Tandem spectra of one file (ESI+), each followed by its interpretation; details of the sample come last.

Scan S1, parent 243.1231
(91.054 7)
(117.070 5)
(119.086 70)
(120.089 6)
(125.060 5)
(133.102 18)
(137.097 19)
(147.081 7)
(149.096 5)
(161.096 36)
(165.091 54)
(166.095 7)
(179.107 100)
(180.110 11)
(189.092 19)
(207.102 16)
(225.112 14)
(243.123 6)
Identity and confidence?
The ion is C12H19O5+. Estimated probability 1.00. Retention 2.7 min.
Annotated peaks: m/z 243.123 precursor; m/z 225.112 C12H17O4+ (loss of H2O); m/z 207.102 C12H15O3+ (loss of 2 H2O); m/z 189.092 C12H13O2+ (loss of 3 H2O); m/z 179.107 C11H15O2+ (loss of CH2O2 + H2O); m/z 165.091 C10H13O2+ (loss of C2H6O3); m/z 161.096 C11H13O+ (loss of CH6O4); m/z 149.096 C10H13O+ (loss of C2H6O4); m/z 147.081 C10H11O+ (loss of C2H8O4); m/z 137.097 C9H13O+; m/z 133.102 C10H13+; m/z 125.060 C7H9O2+; m/z 119.086 C9H11+; m/z 117.070 C9H9+; m/z 91.054 C7H7+

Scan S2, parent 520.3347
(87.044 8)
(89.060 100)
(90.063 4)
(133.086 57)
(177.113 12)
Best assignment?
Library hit: undecaethylene glycol; C22H46O12; [M+NH4]+; OCCOCCOCCOCCOCCOCCOCCOCCOCCOCCOCCO. Retention 2.7 min.
Annotated peaks: m/z 177.113 C8H17O4+ (piece *CCOCCOCCOCCO); m/z 133.086 C6H13O3+ (piece *CCOCCOCCO); m/z 89.060 C4H9O2+ (piece *CCOCCO); m/z 87.044 C4H7O2+

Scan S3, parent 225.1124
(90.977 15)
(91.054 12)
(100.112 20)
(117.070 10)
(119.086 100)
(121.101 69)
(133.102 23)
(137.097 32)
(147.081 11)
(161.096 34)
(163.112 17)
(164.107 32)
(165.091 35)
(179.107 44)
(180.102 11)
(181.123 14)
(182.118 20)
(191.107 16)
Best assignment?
The ion is C12H17O4+. Estimated probability 1.00. Retention 2.7 min.
Annotated peaks: m/z 181.123 C11H17O2+ (loss of CO2); m/z 179.107 C11H15O2+ (loss of CH2O2); m/z 165.091 C10H13O2+ (loss of C2H4O2); m/z 163.112 C11H15O+ (loss of CH2O3); m/z 161.096 C11H13O+ (loss of CH2O2 + H2O); m/z 147.081 C10H11O+ (loss of C2H6O3); m/z 137.097 C9H13O+ (loss of C3H4O3); m/z 133.102 C10H13+ (loss of C2H4O4); m/z 121.101 C9H13+; m/z 119.086 C9H11+; m/z 117.070 C9H9+; m/z 91.054 C7H7+

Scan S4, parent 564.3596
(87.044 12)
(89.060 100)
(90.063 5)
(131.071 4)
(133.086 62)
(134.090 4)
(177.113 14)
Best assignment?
[M+NH4]+ of C24H50O13. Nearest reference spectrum dodecaethylene glycol, C(COCCOCCOCCOCCOCCOCCOCCOCCO)OCCOCCOCCO; the fit is partial, so an isomer is as likely. Retention 2.8 min.
Annotated peaks: m/z 177.113 C8H17O4+; m/z 133.086 C6H13O3+; m/z 131.071 C6H11O3+; m/z 89.060 C4H9O2+; m/z 87.044 C4H7O2+

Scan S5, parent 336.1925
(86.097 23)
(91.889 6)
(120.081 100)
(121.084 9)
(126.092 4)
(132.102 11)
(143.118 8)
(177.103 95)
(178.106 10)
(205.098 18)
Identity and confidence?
Ion C17H26N3O4+, likely [M+H]+ of C17H25N3O4; structure open. Estimated probability 0.98. Retention 2.8 min.
Possible structures for C17H25N3O4 [M+H]+ (probability): Gly-Phe-Leu, CC(C)CC(NC(=O)C(Cc1ccccc1)NC(=O)CN)C(=O)O: 0.20; Gly-Phe-Ile, CCC(C)C(NC(=O)C(Cc1ccccc1)NC(=O)CN)C(=O)O: 0.06; Phe-Gly-Leu, CC(C)CC(NC(=O)CNC(=O)C(N)Cc1ccccc1)C(=O)O: 0.03; other: 0.71
Annotated peaks: m/z 205.098 C11H13N2O2+; m/z 177.103 C10H13N2O+; m/z 143.118 C7H15N2O+; m/z 132.102 C6H14NO2+; m/z 126.092 C7H12NO+; m/z 120.081 C8H10N+; m/z 86.097 C5H12N+

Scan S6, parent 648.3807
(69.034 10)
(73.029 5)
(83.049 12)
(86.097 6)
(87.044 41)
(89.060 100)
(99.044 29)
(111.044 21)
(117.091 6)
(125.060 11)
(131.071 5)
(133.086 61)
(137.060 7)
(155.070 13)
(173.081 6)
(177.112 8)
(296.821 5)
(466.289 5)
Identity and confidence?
Ion C28H58NO15+, likely [M+NH4]+ of C28H54O15; structure open. Estimated probability 0.92. Retention 2.8 min.
Possible structures for C28H54O15 [M+NH4]+ (probability): OCCOCCOCCOCCOCCOCCOC1COC2C(OCCOCCOCCOCCOCCO)COC12 (in silico): 0.14; other: 0.86
Annotated peaks: m/z 177.112 C8H17O4+; m/z 173.081 C8H13O4+; m/z 155.070 C8H11O3+; m/z 137.060 C8H9O2+; m/z 133.086 C6H13O3+; m/z 131.071 C6H11O3+; m/z 125.060 C7H9O2+; m/z 117.091 C6H13O2+; m/z 111.044 C6H7O2+; m/z 99.044 C5H7O2+; m/z 89.060 C4H9O2+; m/z 87.044 C4H7O2+; m/z 83.049 C5H7O+; m/z 73.029 C3H5O2+; m/z 69.034 C4H5O+

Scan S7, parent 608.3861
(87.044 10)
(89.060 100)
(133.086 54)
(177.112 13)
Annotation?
Level 3: C26H54O14 | [M+NH4]+ | HO-PEG13-OH or isomer | OCCOCCOCCOCCOCCOCCOCCOCCOCCOCCOCCOCCOCCO. Retention 2.9 min.
Annotated peaks: m/z 177.112 C8H17O4+; m/z 133.086 C6H13O3+; m/z 89.060 C4H9O2+; m/z 87.044 C4H7O2+

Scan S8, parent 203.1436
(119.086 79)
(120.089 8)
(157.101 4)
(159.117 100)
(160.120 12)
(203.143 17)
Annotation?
The ion is C14H19O+. Estimated probability 0.99. Retention 2.9 min.
Annotated peaks: m/z 203.143 precursor; m/z 159.117 C12H15+ (loss of C2H4O); m/z 157.101 C12H13+ (loss of C2H6O); m/z 119.086 C9H11+ (loss of C5H8O)

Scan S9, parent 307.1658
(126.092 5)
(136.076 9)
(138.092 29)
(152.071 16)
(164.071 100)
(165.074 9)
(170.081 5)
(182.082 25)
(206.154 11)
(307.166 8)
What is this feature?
The ion is C16H23N2O4+. Estimated probability 0.99. Retention 2.9 min.
Annotated peaks: m/z 307.166 precursor; m/z 206.154 C13H20NO+; m/z 182.082 C9H12NO3+; m/z 170.081 C8H12NO3+; m/z 164.071 C9H10NO2+; m/z 152.071 C8H10NO2+; m/z 138.092 C8H12NO+; m/z 136.076 C8H10NO+; m/z 126.092 C7H12NO+

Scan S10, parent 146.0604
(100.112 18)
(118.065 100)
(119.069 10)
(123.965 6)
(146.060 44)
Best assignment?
The ion is C9H8NO+. Estimated probability 1.00. Retention 3.0 min.
Annotated peaks: m/z 146.060 precursor; m/z 118.065 C8H8N+ (loss of CO)

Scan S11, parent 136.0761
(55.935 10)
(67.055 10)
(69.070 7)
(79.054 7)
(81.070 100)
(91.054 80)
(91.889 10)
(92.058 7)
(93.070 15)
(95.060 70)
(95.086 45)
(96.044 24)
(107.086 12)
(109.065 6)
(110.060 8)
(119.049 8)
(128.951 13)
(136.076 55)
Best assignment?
The ion is C8H10NO+. Estimated probability 0.97. Retention 3.0 min.
Annotated peaks: m/z 136.076 precursor; m/z 119.049 C8H7O+ (loss of NH3); m/z 110.060 C6H8NO+ (loss of C2H2); m/z 109.065 C7H9O+ (loss of HCN); m/z 96.044 C5H6NO+ (loss of C3H4); m/z 93.070 C7H9+ (loss of HNCO); m/z 91.054 C7H7+ (loss of CH3NO); m/z 81.070 C6H9+ (loss of C2HNO); m/z 79.054 C6H7+ (loss of C2H3NO); m/z 69.070 C5H9+ (loss of C3HNO); m/z 67.055 C5H7+ (loss of C3H3NO)

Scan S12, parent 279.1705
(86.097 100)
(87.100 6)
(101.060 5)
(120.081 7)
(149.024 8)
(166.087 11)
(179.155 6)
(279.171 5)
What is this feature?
Ion C15H23N2O3+, likely [M+H]+ of C15H22N2O3; structure open. Estimated probability 0.96. Retention 3.0 min.
Possible structures for C15H22N2O3 [M+H]+ (probability): H-Leu-Phe-OH, CC(C)CC(N)C(=O)NC(Cc1ccccc1)C(=O)O: 0.09; H-Ile-Phe, CCC(C)C(N)C(=O)NC(Cc1ccccc1)C(=O)O: 0.09; other: 0.82
Annotated peaks: m/z 279.171 precursor; m/z 179.155 C11H19N2+; m/z 166.087 C9H12NO2+; m/z 149.024 C8H5O3+; m/z 120.081 C8H10N+; m/z 101.060 C5H9O2+; m/z 86.097 C5H12N+

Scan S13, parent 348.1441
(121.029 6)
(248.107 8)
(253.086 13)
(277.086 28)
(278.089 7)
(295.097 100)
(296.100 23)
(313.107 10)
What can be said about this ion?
Ion C18H22NO6+, likely [M+NH4]+ of C18H18O6; structure open. Estimated probability 0.98. Retention 3.1 min.
Possible structures for C18H18O6 [M+NH4]+ (probability): O=C(O)CCc1ccc(Oc2cc(CCC(=O)O)ccc2O)cc1: 0.09; O=C(O)CCc1ccc(O)c(-c2cc(CCC(=O)O)ccc2O)c1: 0.08; O=C(O)CC(c1cccc(O)c1)C(CC(=O)O)c1cccc(O)c1 (in silico): 0.03; other: 0.80
Annotated peaks: m/z 313.107 C18H17O5+ (loss of H2O + NH3); m/z 295.097 C18H15O4+ (loss of 2 H2O + NH3); m/z 277.086 C18H13O3+ (loss of H9NO3); m/z 253.086 C16H13O3+ (loss of C2H9NO3); m/z 248.107 C17H14NO+; m/z 121.029 C7H5O2+

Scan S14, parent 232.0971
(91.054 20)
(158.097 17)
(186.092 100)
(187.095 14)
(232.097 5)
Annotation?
Ion C13H14NO3+, likely [M+H]+ of C13H13NO3; structure open. Estimated probability 0.89. Retention 3.1 min.
Annotated peaks: m/z 232.097 precursor; m/z 186.092 C12H12NO+ (loss of CH2O2); m/z 158.097 C11H12N+ (loss of C2H2O3); m/z 91.054 C7H7+

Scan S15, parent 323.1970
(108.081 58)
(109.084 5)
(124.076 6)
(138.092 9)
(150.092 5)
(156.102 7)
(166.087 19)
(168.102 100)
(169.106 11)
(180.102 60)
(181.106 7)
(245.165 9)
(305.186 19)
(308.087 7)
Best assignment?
Ion formula probably C17H27N2O4+. Estimated probability 0.64. Retention 3.1 min.
Annotated peaks: m/z 305.186 C17H25N2O3+ (loss of H2O); m/z 245.165 C15H21N2O+ (loss of C2H6O3); m/z 180.102 C10H14NO2+; m/z 168.102 C9H14NO2+; m/z 166.087 C9H12NO2+; m/z 156.102 C8H14NO2+; m/z 150.092 C9H12NO+; m/z 138.092 C8H12NO+; m/z 124.076 C7H10NO+; m/z 108.081 C7H10N+

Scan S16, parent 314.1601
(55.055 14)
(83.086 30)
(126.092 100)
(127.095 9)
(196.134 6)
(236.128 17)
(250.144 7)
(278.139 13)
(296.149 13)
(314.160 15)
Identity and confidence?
The ion is C15H24NO6+. Class: Carboxylic acids and derivatives. Estimated probability 0.97. Retention 3.1 min.
Annotated peaks: m/z 314.160 precursor; m/z 296.149 C15H22NO5+ (loss of H2O); m/z 278.139 C15H20NO4+ (loss of 2 H2O); m/z 250.144 C14H20NO3+ (loss of CH2O2 + H2O); m/z 236.128 C13H18NO3+ (loss of C2H6O3); m/z 196.134 C11H18NO2+; m/z 126.092 C7H12NO+; m/z 83.086 C6H11+; m/z 55.055 C4H7+

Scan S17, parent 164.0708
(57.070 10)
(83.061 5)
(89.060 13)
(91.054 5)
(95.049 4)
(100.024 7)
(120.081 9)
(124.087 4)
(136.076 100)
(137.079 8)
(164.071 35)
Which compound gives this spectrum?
The ion is C9H10NO2+. Estimated probability 0.95. Retention 3.2 min.
Annotated peaks: m/z 164.071 precursor; m/z 136.076 C8H10NO+ (loss of CO); m/z 120.081 C8H10N+ (loss of CO2); m/z 95.049 C6H7O+ (loss of C3H3NO); m/z 91.054 C7H7+ (loss of C2H3NO2)

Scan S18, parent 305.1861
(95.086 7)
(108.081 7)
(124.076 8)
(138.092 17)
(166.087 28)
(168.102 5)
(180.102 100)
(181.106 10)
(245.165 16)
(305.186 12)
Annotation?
The ion is C17H25N2O3+. Estimated probability 0.98. Retention 3.2 min.
Annotated peaks: m/z 305.186 precursor; m/z 245.165 C15H21N2O+ (loss of C2H4O2); m/z 180.102 C10H14NO2+; m/z 168.102 C9H14NO2+; m/z 166.087 C9H12NO2+; m/z 138.092 C8H12NO+; m/z 124.076 C7H10NO+; m/z 108.081 C7H10N+; m/z 95.086 C7H11+

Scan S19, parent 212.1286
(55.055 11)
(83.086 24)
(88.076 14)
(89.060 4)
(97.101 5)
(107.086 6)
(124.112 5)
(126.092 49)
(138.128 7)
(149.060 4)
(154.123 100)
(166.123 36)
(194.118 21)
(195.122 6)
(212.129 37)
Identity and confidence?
The ion is C11H18NO3+. Estimated probability 1.00. Retention 3.2 min.
Annotated peaks: m/z 212.129 precursor; m/z 194.118 C11H16NO2+ (loss of H2O); m/z 166.123 C10H16NO+ (loss of CH2O2); m/z 154.123 C9H16NO+ (loss of C2H2O2); m/z 149.060 C9H9O2+ (loss of C2H9NO); m/z 138.128 C9H16N+ (loss of C2H2O3); m/z 126.092 C7H12NO+ (loss of C4H6O2); m/z 124.112 C8H14N+ (loss of C3H4O3); m/z 107.086 C8H11+; m/z 97.101 C7H13+; m/z 88.076 C4H10NO+; m/z 83.086 C6H11+; m/z 55.055 C4H7+

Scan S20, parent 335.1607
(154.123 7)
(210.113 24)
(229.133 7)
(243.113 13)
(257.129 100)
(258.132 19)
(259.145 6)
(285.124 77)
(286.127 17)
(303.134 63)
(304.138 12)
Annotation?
Ion C17H23N2O5+, likely [M+H]+ of C17H22N2O5; structure open. Estimated probability 0.98. Retention 3.3 min.
Annotated peaks: m/z 303.134 C16H19N2O4+ (loss of CH4O); m/z 285.124 C16H17N2O3+ (loss of CH6O2); m/z 259.145 C15H19N2O2+ (loss of C2H4O3); m/z 257.129 C15H17N2O2+ (loss of C2H6O3); m/z 243.113 C14H15N2O2+ (loss of C3H8O3); m/z 229.133 C14H17N2O+; m/z 210.113 C11H16NO3+; m/z 154.123 C9H16NO+

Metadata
Sample origin: Homo sapiens
Acquired on: Q Exactive
Study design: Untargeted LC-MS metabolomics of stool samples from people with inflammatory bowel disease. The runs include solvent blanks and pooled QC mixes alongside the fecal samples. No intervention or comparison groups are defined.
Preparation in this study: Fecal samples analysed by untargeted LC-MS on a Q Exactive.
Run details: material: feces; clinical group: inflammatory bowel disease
Dataset: IBD Stool Samples Metabolomics
